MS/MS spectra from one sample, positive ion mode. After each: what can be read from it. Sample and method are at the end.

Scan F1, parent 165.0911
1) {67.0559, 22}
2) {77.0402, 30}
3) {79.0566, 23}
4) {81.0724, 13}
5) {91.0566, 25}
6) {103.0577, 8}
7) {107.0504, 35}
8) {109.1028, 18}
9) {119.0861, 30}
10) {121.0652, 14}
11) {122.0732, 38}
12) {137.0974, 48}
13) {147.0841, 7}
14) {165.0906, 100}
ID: Composition C10H13O2+; not identified further. May be an in-source fragment. Eluted at 4.9 min.
Assigned peaks: 67.0559: C5H7+ (C5H6O2 lost); 77.0402: C6H5+ (C4H8O2 lost); 107.0504: C7H7O+ (C3H6O lost); 109.1028: C8H13+ (C2O2 lost); 119.0861: C9H11+ (CH2O2 lost); 121.0652: C8H9O+ (C2H4O lost); 137.0974: C9H13O+ (CO lost); 165.0906: C10H13O2+ precursor

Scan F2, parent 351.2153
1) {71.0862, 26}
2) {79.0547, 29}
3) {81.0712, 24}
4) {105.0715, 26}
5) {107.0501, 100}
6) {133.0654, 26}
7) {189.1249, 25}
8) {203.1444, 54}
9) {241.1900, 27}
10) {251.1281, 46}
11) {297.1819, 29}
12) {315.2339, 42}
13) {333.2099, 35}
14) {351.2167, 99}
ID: Composition C20H31O5+; not identified further. Eluted at 5.1 min.
Assigned peaks: 71.0862: C5H11+; 79.0547: C6H7+; 81.0712: C6H9+; 105.0715: C8H9+; 107.0501: C7H7O+; 133.0654: C9H9O+; 203.1444: C14H19O+; 251.1281: C14H19O4+; 333.2099: C20H29O4+ (H2O lost); 351.2167: C20H31O5+ precursor

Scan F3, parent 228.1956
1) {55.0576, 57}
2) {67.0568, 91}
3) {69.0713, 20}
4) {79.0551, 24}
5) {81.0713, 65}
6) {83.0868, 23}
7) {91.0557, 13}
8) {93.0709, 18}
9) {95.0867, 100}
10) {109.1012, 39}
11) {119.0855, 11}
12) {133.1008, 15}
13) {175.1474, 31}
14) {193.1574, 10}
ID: Composition C13H26NO2+; not identified further. Eluted at 5.2 min.
Assigned peaks: 69.0713: C5H9+; 79.0551: C6H7+; 81.0713: C6H9+; 83.0868: C6H11+; 91.0557: C7H7+; 93.0709: C7H9+; 95.0867: C7H11+; 109.1012: C8H13+; 119.0855: C9H11+; 133.1008: C10H13+ (C3H13NO2 lost); 175.1474: C13H19+ (2 H2O + NH3 lost)

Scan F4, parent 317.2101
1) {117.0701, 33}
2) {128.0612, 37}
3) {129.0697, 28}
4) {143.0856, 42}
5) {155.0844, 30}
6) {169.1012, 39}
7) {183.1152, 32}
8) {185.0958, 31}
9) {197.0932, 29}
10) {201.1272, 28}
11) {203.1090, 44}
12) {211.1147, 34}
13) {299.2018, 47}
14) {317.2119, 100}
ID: Composition C20H29O3+; not identified further. Eluted at 5.2 min.
Assigned peaks: 117.0701: C9H9+; 129.0697: C10H9+; 143.0856: C11H11+; 169.1012: C13H13+; 185.0958: C13H13O+; 201.1272: C14H17O+; 203.1090: C13H15O2+; 299.2018: C20H27O2+ (H2O lost); 317.2119: C20H29O3+ precursor

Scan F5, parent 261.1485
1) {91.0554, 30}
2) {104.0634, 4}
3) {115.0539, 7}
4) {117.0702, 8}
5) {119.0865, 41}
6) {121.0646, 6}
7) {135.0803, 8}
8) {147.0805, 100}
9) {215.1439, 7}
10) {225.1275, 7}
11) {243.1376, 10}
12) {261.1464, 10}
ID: Composition C16H21O3+; not identified further. Eluted at 5.2 min.
Assigned peaks: 91.0554: C7H7+; 115.0539: C9H7+; 117.0702: C9H9+; 119.0865: C9H11+; 121.0646: C8H9O+; 135.0803: C9H11O+; 147.0805: C10H11O+; 215.1439: C15H19O+ (CH2O2 lost); 225.1275: C16H17O+ (2 H2O lost); 243.1376: C16H19O2+ (H2O lost)

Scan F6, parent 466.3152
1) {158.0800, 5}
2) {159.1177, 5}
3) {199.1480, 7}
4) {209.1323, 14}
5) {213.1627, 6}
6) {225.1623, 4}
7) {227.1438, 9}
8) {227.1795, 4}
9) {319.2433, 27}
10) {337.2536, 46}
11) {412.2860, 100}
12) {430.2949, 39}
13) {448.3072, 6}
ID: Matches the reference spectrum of glycocholic acid. Formula C26H43NO6, ion [M+H]+, structure CC(CCC(=O)NCC(=O)O)C1CCC2C3C(O)CC4CC(O)CCC4(C)C3CC(O)C12C. Eluted at 5.2 min.
Assigned peaks: 159.1177: C12H15+; 199.1480: C15H19+; 209.1323: C16H17+; 227.1438: C16H19O+; 227.1795: C17H23+; 319.2433: C24H31+; 337.2536: C24H33O+; 412.2860: C26H38NO3+ (3 H2O lost); 430.2949: C26H40NO4+ (2 H2O lost); 448.3072: C26H42NO5+ (H2O lost)

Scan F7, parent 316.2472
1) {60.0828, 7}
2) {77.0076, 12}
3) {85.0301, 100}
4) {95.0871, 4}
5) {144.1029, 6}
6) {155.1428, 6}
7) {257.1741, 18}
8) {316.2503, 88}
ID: [M+H]+ of CAR 10:0, C17H33NO4; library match, given at the level the spectrum supports. The spectrum gives chain length, not branching or attachment site. Eluted at 5.2 min.
Assigned peaks: 85.0301: C4H5O2+; 95.0871: C7H11+; 144.1029: C7H14NO2+; 155.1428: C10H19O+; 257.1741: C14H25O4+ (C3H9N lost); 316.2503: C17H34NO4+ precursor

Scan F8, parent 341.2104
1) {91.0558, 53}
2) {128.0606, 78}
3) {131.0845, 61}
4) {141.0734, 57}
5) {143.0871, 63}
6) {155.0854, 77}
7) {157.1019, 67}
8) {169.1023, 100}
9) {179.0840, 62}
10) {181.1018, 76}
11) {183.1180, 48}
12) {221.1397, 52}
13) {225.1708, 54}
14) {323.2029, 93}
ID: Composition C22H29O3+; not identified further. Eluted at 5.2 min.
Assigned peaks: 91.0558: C7H7+; 143.0871: C11H11+; 155.0854: C12H11+; 157.1019: C12H13+; 169.1023: C13H13+; 181.1018: C14H13+; 183.1180: C14H15+; 323.2029: C22H27O2+ (H2O lost)

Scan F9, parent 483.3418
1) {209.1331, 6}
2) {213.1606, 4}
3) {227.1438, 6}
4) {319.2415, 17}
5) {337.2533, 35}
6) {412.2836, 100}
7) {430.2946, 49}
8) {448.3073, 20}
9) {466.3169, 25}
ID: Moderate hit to glycocholic acid, CC(CCC(=O)NCC(=O)O)C1CCC2C3C(O)CC4CC(O)CCC4(C)C3CC(O)C12C; C26H43NO6 as [M+NH4]+. The formula is firmer than the structure. (Lipids and lipid-like molecules / Steroids and steroid derivatives). Eluted at 5.2 min.
Assigned peaks: 209.1331: C16H17+; 213.1606: C11H21N2O2+; 227.1438: C16H19O+; 337.2533: C24H33O+; 430.2946: C26H40NO4+ (2 H2O + NH3 lost)

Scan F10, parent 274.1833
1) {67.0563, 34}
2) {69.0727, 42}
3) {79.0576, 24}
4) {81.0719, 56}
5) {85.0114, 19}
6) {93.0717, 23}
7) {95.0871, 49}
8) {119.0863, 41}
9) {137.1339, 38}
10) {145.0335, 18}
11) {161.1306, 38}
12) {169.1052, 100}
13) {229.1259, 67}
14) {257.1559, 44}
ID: Composition C14H28NO2S+; not identified further. Eluted at 5.3 min.
Assigned peaks: 85.0114: C4H5S+; 95.0871: C7H11+; 119.0863: C9H11+; 137.1339: C10H17+; 145.0335: C6H9O2S+; 169.1052: C10H17S+; 229.1259: C12H21O2S+ (C2H7N lost)

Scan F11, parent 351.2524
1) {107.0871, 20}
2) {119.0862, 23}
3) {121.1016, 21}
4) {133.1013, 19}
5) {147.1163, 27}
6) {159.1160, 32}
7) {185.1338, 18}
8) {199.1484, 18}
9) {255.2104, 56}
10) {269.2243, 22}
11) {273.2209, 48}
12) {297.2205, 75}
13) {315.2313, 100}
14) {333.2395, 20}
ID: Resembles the [M+H-H2O]+ spectrum of aphidicolin (CC1(CO)C(O)CCC2(C)C1CCC1CC3CC12CCC3(O)CO, m/z 321.2424); the precursor differs by +CH2O. That gives C21H35O4+. The scaffold is a hypothesis. Eluted at 5.4 min.
Assigned peaks: 107.0871: C8H11+; 119.0862: C9H11+; 121.1016: C9H13+; 133.1013: C10H13+; 147.1163: C11H15+; 185.1338: C14H17+; 255.2104: C19H27+ (C2H8O4 lost); 273.2209: C19H29O+ (C2H6O3 lost); 297.2205: C21H29O+ (3 H2O lost); 315.2313: C21H31O2+ (2 H2O lost)

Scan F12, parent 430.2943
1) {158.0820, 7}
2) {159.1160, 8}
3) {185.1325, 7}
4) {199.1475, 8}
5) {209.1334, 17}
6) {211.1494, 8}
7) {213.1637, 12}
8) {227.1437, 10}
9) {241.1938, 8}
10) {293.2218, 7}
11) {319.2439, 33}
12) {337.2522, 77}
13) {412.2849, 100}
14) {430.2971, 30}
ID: Composition C26H40NO4+; not identified further. Likely class: Steroids and steroid derivatives. Eluted at 5.4 min.
Assigned peaks: 158.0820: C7H12NO3+; 185.1325: C14H17+; 199.1475: C15H19+; 209.1334: C16H17+; 211.1494: C16H19+; 213.1637: C16H21+; 227.1437: C16H19O+; 319.2439: C24H31+; 337.2522: C24H33O+ (C2H7NO3 lost); 412.2849: C26H38NO3+ (H2O lost); 430.2971: C26H40NO4+ precursor

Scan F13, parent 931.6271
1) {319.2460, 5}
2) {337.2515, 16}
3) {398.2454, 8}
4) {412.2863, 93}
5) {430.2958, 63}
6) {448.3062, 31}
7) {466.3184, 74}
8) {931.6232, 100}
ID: Composition C52H87N2O12+; not identified further. Likely class: Steroids and steroid derivatives. Eluted at 5.4 min.
Assigned peaks: 319.2460: C24H31+; 412.2863: C26H38NO3+; 430.2958: C26H40NO4+; 448.3062: C26H42NO5+; 466.3184: C26H44NO6+; 931.6232: C52H87N2O12+ precursor

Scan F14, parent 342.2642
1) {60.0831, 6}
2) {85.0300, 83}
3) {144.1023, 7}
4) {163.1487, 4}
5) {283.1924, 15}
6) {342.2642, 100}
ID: Fragments are those of a acylcarnitine. Mass fits CAR 12:1, C19H35NO4, as [M+H]+. Eluted at 5.6 min.
Assigned peaks: 85.0300: C4H5O2+; 144.1023: C7H14NO2+; 163.1487: C12H19+; 283.1924: C16H27O4+ (C3H9N lost); 342.2642: C19H36NO4+ precursor

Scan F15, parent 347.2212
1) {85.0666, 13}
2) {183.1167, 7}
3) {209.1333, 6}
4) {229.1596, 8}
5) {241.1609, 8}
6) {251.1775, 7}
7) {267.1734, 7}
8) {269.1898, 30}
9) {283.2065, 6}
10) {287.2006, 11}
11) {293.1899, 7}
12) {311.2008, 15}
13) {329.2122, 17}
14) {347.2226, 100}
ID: Composition C21H31O4+; not identified further. Eluted at 5.7 min.
Ranked candidates for C21H30O4 [M+H]+: CC(=O)C1CCC2C3=CC(=O)C4CC(O)C(O)CC4(C)C3CCC12C (0.13); CC(=O)C1CCC2C3C(=O)C=C4CC(O)CCC4(C)C3C(O)CC12C (0.05); none of these (0.82)
Assigned peaks: 183.1167: C14H15+; 229.1596: C16H21O+; 241.1609: C17H21O+; 267.1734: C19H23O+ (C2H8O3 lost); 269.1898: C19H25O+ (C2H6O3 lost); 283.2065: C20H27O+ (CH2O2 + H2O lost); 287.2006: C19H27O2+ (C2H4O2 lost); 293.1899: C21H25O+ (3 H2O lost); 311.2008: C21H27O2+ (2 H2O lost); 329.2122: C21H29O3+ (H2O lost); 347.2226: C21H31O4+ precursor

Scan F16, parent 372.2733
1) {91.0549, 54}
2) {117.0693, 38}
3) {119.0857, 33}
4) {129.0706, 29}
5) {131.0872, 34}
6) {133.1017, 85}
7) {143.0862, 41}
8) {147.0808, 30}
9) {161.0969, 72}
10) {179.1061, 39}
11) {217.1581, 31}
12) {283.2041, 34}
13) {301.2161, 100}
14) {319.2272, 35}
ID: Ion C20H38NO5+, likely [M+NH4]+ of C20H34O5; structure open. Eluted at 5.7 min.
Assigned peaks: 91.0549: C7H7+; 117.0693: C9H9+; 119.0857: C9H11+; 129.0706: C10H9+; 131.0872: C10H11+; 133.1017: C10H13+; 143.0862: C11H11+; 147.0808: C10H11O+; 161.0969: C11H13O+; 179.1061: C11H15O2+; 301.2161: C20H29O2+ (H9NO3 lost); 319.2272: C20H31O3+ (2 H2O + NH3 lost)

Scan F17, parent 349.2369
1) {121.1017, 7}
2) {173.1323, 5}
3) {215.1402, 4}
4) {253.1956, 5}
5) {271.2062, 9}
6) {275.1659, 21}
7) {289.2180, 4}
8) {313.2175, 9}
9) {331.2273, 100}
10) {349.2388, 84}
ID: Ion C21H33O4+, likely [M+H]+ of C21H32O4; structure open. Eluted at 5.8 min.
Ranked candidates for C21H32O4 [M+H]+: Alfadolone, CC12CC(=O)C3C(CCC4CC(O)CCC43C)C1CCC2C(=O)CO (0.38); CC(=O)C1(O)CCC2C3CCC4CC(O)CCC4(C)C3C(=O)CC21C (0.06); none of these (0.56)
Assigned peaks: 121.1017: C9H13+; 173.1323: C13H17+; 253.1956: C19H25+ (C2H8O4 lost); 271.2062: C19H27O+ (C2H6O3 lost); 275.1659: C17H23O3+ (C4H10O lost); 289.2180: C19H29O2+ (C2H4O2 lost); 313.2175: C21H29O2+ (2 H2O lost); 331.2273: C21H31O3+ (H2O lost); 349.2388: C21H33O4+ precursor

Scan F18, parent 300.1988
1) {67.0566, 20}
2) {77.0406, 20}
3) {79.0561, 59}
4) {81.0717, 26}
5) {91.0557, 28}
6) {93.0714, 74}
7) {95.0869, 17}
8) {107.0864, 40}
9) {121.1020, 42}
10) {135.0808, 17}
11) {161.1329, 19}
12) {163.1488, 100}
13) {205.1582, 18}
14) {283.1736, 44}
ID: Composition C16H30NO2S+; not identified further. Eluted at 5.8 min.
Assigned peaks: 91.0557: C7H7+; 93.0714: C7H9+; 95.0869: C7H11+; 107.0864: C8H11+; 121.1020: C9H13+; 135.0808: C9H11O+; 161.1329: C12H17+; 163.1488: C12H19+; 205.1582: C14H21O+ (C2H9NOS lost); 283.1736: C16H27O2S+ (NH3 lost)

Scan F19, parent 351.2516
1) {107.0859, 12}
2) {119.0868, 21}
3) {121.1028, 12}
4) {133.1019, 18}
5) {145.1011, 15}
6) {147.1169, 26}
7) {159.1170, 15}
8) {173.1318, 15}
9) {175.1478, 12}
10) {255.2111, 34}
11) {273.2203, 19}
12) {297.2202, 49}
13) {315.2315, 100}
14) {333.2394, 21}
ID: Level 3: related to the [M+H-H2O]+ ion of aphidicolin, CC1(CO)C(O)CCC2(C)C1CCC1CC3CC12CCC3(O)CO, with +CH2O (+30.0106 Da). That gives C21H35O4+. The link is tentative. Eluted at 5.8 min.
Assigned peaks: 107.0859: C8H11+; 119.0868: C9H11+; 121.1028: C9H13+; 133.1019: C10H13+; 145.1011: C11H13+; 147.1169: C11H15+; 159.1170: C12H15+; 175.1478: C13H19+; 255.2111: C19H27+ (C2H8O4 lost); 273.2203: C19H29O+ (C2H6O3 lost); 297.2202: C21H29O+ (3 H2O lost); 315.2315: C21H31O2+ (2 H2O lost)

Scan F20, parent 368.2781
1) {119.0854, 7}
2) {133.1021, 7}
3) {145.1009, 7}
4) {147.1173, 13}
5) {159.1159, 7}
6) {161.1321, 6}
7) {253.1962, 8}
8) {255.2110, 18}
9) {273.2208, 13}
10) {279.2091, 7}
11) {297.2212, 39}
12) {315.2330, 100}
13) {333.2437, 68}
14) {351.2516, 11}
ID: Ion C21H38NO4+, likely [M+NH4]+ of C21H34O4; structure open. Likely class: Steroids and steroid derivatives. Eluted at 5.8 min.
Ranked candidates for C21H34O4 [M+NH4]+: CC(=O)C1CCC2(O)C3CCC4CC(O)CCC4(C)C3(O)CCC12C (0.12); 3alpha,20alpha,21-Trihydroxy-5beta-pregnane-11-one, CC12CC(=O)C3C(CCC4CC(O)CCC43C)C1CCC2C(O)CO (0.11); Pregnanetriolone, CC(O)C1(O)CCC2C3CCC4CC(O)CCC4(C)C3C(=O)CC21C (0.07); CC(=O)C1CCC2C3CCC4CC(O)CCC4(C)C3C(O)C(O)C12C (0.03); none of these (0.67)
Assigned peaks: 119.0854: C9H11+; 133.1021: C10H13+; 145.1009: C11H13+; 147.1173: C11H15+; 161.1321: C12H17+; 253.1962: C19H25+; 255.2110: C19H27+; 273.2208: C19H29O+ (C2H9NO3 lost); 297.2212: C21H29O+ (H9NO3 lost); 315.2330: C21H31O2+ (2 H2O + NH3 lost); 333.2437: C21H33O3+ (H2O + NH3 lost); 351.2516: C21H35O4+ (NH3 lost)

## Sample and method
Source: Homo sapiens
MS platform: Q-Tof Premier
Study design: Serum metabolomics of human samples analysed by LC-MS on a Q-Tof Premier.
Sample metadata: method: Q-Tof Premier; material: serum
Project: serum metabolomics
Tags: serum, metabolomics
